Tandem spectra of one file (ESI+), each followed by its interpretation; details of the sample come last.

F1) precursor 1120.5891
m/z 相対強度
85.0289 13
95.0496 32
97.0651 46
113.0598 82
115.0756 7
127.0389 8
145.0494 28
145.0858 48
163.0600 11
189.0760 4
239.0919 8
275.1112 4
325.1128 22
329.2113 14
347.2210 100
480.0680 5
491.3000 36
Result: Likely formula C54H86O23 ([M+NH4]+, ion C54H90NO23+). Retention 6.8 min.
Chance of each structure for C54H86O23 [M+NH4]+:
  6% COC1CC(OC2CCC3(C)C(=CCC4C3CCC3(C)C5C6COC5(C)OC43O6)C2)OC(C)C1OC1CC(OC)C(OC2CC(OC)C(OC3OC(COC4OC(CO)C(O)C(O)C4O)C(O)C(O)C3O)C(C)O2)C(C)O1 (in silico)
  4% COC1CC(OC2CCC3(C)C(=CCC4C3CCC3(C)C5C6COC5(C)OC43O6)C2)OC(C)C1OC1CC(OC)C(OC2CC(OC)C(OC3OC(CO)C(OC4OC(CO)C(O)C(O)C4O)C(O)C3O)C(C)O2)C(C)O1 (in silico)
  90% none of these

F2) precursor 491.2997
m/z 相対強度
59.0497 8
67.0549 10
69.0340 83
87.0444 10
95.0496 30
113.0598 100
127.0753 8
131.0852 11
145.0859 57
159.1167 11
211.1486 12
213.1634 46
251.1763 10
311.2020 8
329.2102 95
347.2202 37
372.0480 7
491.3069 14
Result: Main product ions: 329.2102 C21H29O3+, 145.0859 C7H13O3+, 113.0598 C6H9O2+, 69.0340 C4H5O+. The ion is C28H43O7+. Retention 6.8 min.

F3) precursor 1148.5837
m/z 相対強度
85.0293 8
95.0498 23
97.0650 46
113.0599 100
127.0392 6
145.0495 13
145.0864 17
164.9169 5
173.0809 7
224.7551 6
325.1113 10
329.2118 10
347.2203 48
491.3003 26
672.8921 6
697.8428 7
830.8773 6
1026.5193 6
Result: Main product ions: 491.3003 C28H43O7+, 347.2203 C21H31O4+, 145.0864 C7H13O3+, 113.0599 C6H9O2+, 97.0650 C6H9O+, 95.0498 C6H7O+. Likely formula C55H86O24 ([M+NH4]+, ion C55H90NO24+). Likely class: Organooxygen compounds. Retention 6.9 min.

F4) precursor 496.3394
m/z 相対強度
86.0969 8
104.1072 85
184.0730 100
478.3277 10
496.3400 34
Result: Lipid: LPC 16:0 (C24H50NO7P, [M+H]+). Retention 6.9 min.

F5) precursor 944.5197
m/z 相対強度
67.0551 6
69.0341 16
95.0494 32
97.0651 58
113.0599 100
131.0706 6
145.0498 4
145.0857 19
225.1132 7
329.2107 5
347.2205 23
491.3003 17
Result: Fragment formulas: 491.3003 C28H43O7+, 347.2205 C21H31O4+, 145.0857 C7H13O3+, 113.0599 C6H9O2+, 97.0651 C6H9O+, 95.0494 C6H7O+. Likely formula C47H74O18 ([M+NH4]+, ion C47H78NO18+). Retention 6.8 min.
Chance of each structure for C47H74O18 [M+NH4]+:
  6% COC1CC(OC2C(O)CC(OC3CCC4(C)C(=CCC5C4CCC4(C)C6C7COC6(C)OC54O7)C3)OC2C)OC(C)C1OC1CC(OC)C(OC2OC(CO)C(O)C(O)C2O)C(C)O1 (in silico)
  4% COC1CC(OC2CCC3(C)C(=CCC4C3CCC3(C)C5C6COC5(C)OC43O6)C2)OC(C)C1OC1CC(O)C(OC2CC(OC)C(OC3OC(CO)C(O)C(O)C3O)C(C)O2)C(C)O1 (in silico)
  90% none of these

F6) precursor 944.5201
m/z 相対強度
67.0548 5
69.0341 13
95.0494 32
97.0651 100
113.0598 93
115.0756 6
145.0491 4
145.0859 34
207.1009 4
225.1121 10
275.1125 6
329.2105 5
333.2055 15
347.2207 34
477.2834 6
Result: Fragment formulas: 347.2207 C21H31O4+, 145.0859 C7H13O3+, 113.0598 C6H9O2+, 97.0651 C6H9O+. Likely formula C47H74O18 ([M+NH4]+, ion C47H78NO18+). Likely class: Organooxygen compounds. Retention 6.8 min.
Chance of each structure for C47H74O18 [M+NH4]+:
  6% COC1CC(OC2C(O)CC(OC3CCC4(C)C(=CCC5C4CCC4(C)C6C7COC6(C)OC54O7)C3)OC2C)OC(C)C1OC1CC(OC)C(OC2OC(CO)C(O)C(O)C2O)C(C)O1 (in silico)
  4% COC1CC(OC2CCC3(C)C(=CCC4C3CCC3(C)C5C6COC5(C)OC43O6)C2)OC(C)C1OC1CC(O)C(OC2CC(OC)C(OC3OC(CO)C(O)C(O)C3O)C(C)O2)C(C)O1 (in silico)
  90% none of these

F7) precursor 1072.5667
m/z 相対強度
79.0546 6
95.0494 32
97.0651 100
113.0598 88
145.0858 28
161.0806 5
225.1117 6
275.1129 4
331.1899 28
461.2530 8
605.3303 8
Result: Likely formula C53H82O21 ([M+NH4]+, ion C53H86NO21+). Likely class: Organooxygen compounds. Retention 6.8 min.

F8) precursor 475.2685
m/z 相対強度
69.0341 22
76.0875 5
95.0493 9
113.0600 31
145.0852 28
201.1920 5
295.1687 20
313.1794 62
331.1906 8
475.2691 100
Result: Assigned ions: 313.1794 C20H25O3+, 145.0852 C7H13O3+, 113.0600 C6H9O2+, 69.0341 C4H5O+. The ion is C27H39O7+. Retention 6.7 min.

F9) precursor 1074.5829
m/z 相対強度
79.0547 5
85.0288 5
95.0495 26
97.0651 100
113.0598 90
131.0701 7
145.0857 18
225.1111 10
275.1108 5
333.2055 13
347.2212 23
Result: Fragment formulas: 347.2212 C21H31O4+, 333.2055 C20H29O4+, 145.0857 C7H13O3+, 113.0598 C6H9O2+, 97.0651 C6H9O+, 95.0495 C6H7O+. Likely formula C53H84O21 ([M+NH4]+, ion C53H88NO21+). Retention 6.8 min.

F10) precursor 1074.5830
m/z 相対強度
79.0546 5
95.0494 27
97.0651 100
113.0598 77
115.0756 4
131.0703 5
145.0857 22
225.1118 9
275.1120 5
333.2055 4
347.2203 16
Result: Fragment formulas: 145.0857 C7H13O3+, 113.0598 C6H9O2+, 97.0651 C6H9O+, 95.0494 C6H7O+. Likely formula C53H84O21 ([M+NH4]+, ion C53H88NO21+). Likely class: Organooxygen compounds. Retention 6.8 min.

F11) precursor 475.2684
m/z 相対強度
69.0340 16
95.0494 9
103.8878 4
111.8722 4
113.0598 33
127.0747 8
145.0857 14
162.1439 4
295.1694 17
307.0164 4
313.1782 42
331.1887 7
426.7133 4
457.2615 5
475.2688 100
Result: The ion is C27H39O7+. Retention 6.8 min.

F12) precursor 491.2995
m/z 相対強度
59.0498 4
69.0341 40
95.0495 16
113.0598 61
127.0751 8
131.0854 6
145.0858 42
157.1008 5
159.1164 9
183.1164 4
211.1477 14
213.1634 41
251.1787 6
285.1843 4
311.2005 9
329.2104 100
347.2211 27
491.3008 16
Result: The ion is C28H43O7+. Retention 6.9 min.

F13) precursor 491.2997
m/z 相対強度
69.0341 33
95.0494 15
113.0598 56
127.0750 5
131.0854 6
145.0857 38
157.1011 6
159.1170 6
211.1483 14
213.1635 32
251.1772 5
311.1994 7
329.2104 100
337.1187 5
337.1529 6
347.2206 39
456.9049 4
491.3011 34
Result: The ion is C28H43O7+. Retention 6.8 min.

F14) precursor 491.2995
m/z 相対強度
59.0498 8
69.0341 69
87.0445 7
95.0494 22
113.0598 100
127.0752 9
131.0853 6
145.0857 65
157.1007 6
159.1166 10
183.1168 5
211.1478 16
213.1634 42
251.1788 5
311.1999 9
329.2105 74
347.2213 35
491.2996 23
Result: The ion is C28H43O7+. Retention 6.8 min.

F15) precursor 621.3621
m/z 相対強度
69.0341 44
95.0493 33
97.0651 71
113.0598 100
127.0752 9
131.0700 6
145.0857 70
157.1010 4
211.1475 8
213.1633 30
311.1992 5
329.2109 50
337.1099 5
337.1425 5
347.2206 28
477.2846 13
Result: Fragments: 329.2109 C21H29O3+, 145.0857 C7H13O3+, 113.0598 C6H9O2+, 97.0651 C6H9O+, 95.0493 C6H7O+, 69.0341 C4H5O+. The ion is C34H53O10+. Likely class: Steroids and steroid derivatives. Retention 6.9 min.
Chance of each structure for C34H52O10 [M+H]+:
  12% COC1CC(OC2C(O)CC(OC3CCC4(C)C(=CCC5C4CCC46C(=O)OC(C)C4CCC56O)C3)OC2C)OC(C)C1O
  88% none of these

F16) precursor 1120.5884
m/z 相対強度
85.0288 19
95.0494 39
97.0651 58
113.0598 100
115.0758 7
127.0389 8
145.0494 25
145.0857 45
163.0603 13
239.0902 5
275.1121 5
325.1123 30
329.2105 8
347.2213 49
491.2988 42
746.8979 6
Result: Fragments: 347.2213 C21H31O4+, 113.0598 C6H9O2+, 97.0651 C6H9O+. Likely formula C54H86O23 ([M+NH4]+, ion C54H90NO23+). Likely class: Organooxygen compounds. Retention 6.8 min.
Chance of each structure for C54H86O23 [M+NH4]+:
  6% COC1CC(OC2CCC3(C)C(=CCC4C3CCC3(C)C5C6COC5(C)OC43O6)C2)OC(C)C1OC1CC(OC)C(OC2CC(OC)C(OC3OC(COC4OC(CO)C(O)C(O)C4O)C(O)C(O)C3O)C(C)O2)C(C)O1 (in silico)
  4% COC1CC(OC2CCC3(C)C(=CCC4C3CCC3(C)C5C6COC5(C)OC43O6)C2)OC(C)C1OC1CC(OC)C(OC2CC(OC)C(OC3OC(CO)C(OC4OC(CO)C(O)C(O)C4O)C(O)C3O)C(C)O2)C(C)O1 (in silico)
  90% none of these

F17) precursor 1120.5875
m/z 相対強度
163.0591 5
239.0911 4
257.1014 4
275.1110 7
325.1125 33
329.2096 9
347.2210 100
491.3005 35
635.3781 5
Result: Fragments: 491.3005 C28H43O7+, 347.2210 C21H31O4+, 329.2096 C21H29O3+, 325.1125 C12H21O10+. Likely formula C54H86O23 ([M+NH4]+, ion C54H90NO23+). Likely class: Organooxygen compounds. Retention 6.9 min.

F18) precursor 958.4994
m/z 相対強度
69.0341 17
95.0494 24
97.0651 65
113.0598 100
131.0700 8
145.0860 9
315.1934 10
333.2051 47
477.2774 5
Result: Peaks explained: 333.2051 C20H29O4+, 145.0860 C7H13O3+, 113.0598 C6H9O2+, 97.0651 C6H9O+, 95.0494 C6H7O+, 69.0341 C4H5O+. Likely formula C47H72O19 ([M+NH4]+, ion C47H76NO19+). Retention 6.8 min.

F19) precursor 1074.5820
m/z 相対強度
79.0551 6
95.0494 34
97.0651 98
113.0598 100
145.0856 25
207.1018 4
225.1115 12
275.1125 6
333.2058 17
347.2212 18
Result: Likely formula C53H84O21 ([M+NH4]+, ion C53H88NO21+). Likely class: Organooxygen compounds. Retention 6.9 min.

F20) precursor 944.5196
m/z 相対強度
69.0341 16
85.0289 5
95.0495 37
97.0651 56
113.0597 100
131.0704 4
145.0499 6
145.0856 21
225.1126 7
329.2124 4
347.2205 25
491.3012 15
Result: Likely formula C47H74O18 ([M+NH4]+, ion C47H78NO18+). Retention 6.8 min.
Chance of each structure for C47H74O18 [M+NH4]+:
  6% COC1CC(OC2C(O)CC(OC3CCC4(C)C(=CCC5C4CCC4(C)C6C7COC6(C)OC54O7)C3)OC2C)OC(C)C1OC1CC(OC)C(OC2OC(CO)C(O)C(O)C2O)C(C)O1 (in silico)
  4% COC1CC(OC2CCC3(C)C(=CCC4C3CCC3(C)C5C6COC5(C)OC43O6)C2)OC(C)C1OC1CC(O)C(OC2CC(OC)C(OC3OC(CO)C(O)C(O)C3O)C(C)O2)C(C)O1 (in silico)
  90% none of these

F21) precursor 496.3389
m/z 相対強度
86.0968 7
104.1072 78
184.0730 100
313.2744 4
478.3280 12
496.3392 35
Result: Fragments: 478.3280 C24H49NO6P+, 184.0730 C5H15NO4P+, 104.1072 C5H14NO+. [M+H]+ of LPC 16:0, C24H50NO7P (rule-based lipid annotation). Branching and the place of the chain on the backbone are not determined. Retention 6.9 min.

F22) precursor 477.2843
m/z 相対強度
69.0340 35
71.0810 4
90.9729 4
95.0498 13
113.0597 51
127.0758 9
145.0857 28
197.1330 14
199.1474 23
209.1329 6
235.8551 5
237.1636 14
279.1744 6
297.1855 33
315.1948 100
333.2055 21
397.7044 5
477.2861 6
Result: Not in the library, but it fragments like Periplocymarin (COC1CC(OC2CCC3(C)C4CCC5(C)C(C6=CC(=O)OC6)CCC5(O)C4CCC3(O)C2)OC(C)C1O) offset by -58.0419 = -C3H6O. Likely C27H40O7, observed as [M+H]+. The link is tentative. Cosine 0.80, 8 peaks. Retention 6.9 min.

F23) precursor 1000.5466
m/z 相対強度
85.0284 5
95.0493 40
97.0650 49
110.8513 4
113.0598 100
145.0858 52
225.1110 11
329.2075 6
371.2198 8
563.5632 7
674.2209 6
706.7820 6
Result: Fragments: 371.2198 C23H31O4+, 225.1110 C12H17O4+, 145.0858 C7H13O3+, 113.0598 C6H9O2+, 97.0650 C6H9O+, 95.0493 C6H7O+. Likely formula C50H78O19 ([M+NH4]+, ion C50H82NO19+). Likely class: Steroids and steroid derivatives. Retention 6.8 min.

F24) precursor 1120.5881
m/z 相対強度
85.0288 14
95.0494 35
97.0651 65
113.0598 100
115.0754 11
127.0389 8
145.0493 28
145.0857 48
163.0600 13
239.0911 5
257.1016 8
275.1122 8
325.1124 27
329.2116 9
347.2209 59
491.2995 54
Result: Main product ions: 347.2209 C21H31O4+, 113.0598 C6H9O2+, 97.0651 C6H9O+. Likely formula C54H86O23 ([M+NH4]+, ion C54H90NO23+). Likely class: Organooxygen compounds. Retention 6.8 min.
Chance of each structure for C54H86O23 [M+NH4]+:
  6% COC1CC(OC2CCC3(C)C(=CCC4C3CCC3(C)C5C6COC5(C)OC43O6)C2)OC(C)C1OC1CC(OC)C(OC2CC(OC)C(OC3OC(COC4OC(CO)C(O)C(O)C4O)C(O)C(O)C3O)C(C)O2)C(C)O1 (in silico)
  4% COC1CC(OC2CCC3(C)C(=CCC4C3CCC3(C)C5C6COC5(C)OC43O6)C2)OC(C)C1OC1CC(OC)C(OC2CC(OC)C(OC3OC(CO)C(OC4OC(CO)C(O)C(O)C4O)C(O)C3O)C(C)O2)C(C)O1 (in silico)
  90% none of these

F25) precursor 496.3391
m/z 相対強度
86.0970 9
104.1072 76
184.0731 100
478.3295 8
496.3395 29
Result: Main product ions: 478.3295 C24H49NO6P+, 184.0731 C5H15NO4P+, 104.1072 C5H14NO+, 86.0970 C5H12N+. Lipid: LPC 16:0 (C24H50NO7P, [M+H]+). Retention 6.8 min.

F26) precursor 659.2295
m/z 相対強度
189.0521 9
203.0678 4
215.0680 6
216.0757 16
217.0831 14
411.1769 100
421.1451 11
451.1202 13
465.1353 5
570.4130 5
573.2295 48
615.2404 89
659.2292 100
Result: Likely formula C31H40O14 ([M+Na]+, ion C31H40NaO14+). Likely class: Benzene and substituted derivatives. Retention 6.9 min.

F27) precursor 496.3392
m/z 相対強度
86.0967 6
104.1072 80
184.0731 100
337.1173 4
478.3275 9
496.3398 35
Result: Level 3: LPC 16:0 | C24H50NO7P | [M+H]+. Retention 6.9 min.

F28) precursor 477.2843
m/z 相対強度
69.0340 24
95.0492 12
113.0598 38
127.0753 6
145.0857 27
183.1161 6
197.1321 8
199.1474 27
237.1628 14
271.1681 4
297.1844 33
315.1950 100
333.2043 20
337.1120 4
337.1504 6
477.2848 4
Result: Fragments: 315.1950 C20H27O3+, 297.1844 C20H25O2+, 145.0857 C7H13O3+, 113.0598 C6H9O2+. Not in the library, but it fragments like Periplocymarin (COC1CC(OC2CCC3(C)C4CCC5(C)C(C6=CC(=O)OC6)CCC5(O)C4CCC3(O)C2)OC(C)C1O) offset by -58.0419 = -C3H6O. So [M+H]+ of C27H40O7. The link is tentative. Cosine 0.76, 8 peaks. Retention 6.9 min.

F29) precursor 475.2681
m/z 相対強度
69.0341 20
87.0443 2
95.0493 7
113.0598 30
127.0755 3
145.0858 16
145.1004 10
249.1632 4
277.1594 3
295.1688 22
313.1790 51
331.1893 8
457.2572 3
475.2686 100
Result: The ion is C27H39O7+. Retention 6.9 min.

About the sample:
Organism or sample type: Pachypodium succulentum
Instrument: Orbitrap Fusion
Study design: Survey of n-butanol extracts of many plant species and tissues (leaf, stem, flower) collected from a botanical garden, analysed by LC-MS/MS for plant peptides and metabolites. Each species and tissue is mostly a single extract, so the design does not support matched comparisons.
Setting: botanical garden, adult live plants
Material: stem
Data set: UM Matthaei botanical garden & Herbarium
Tags: Plant peptides
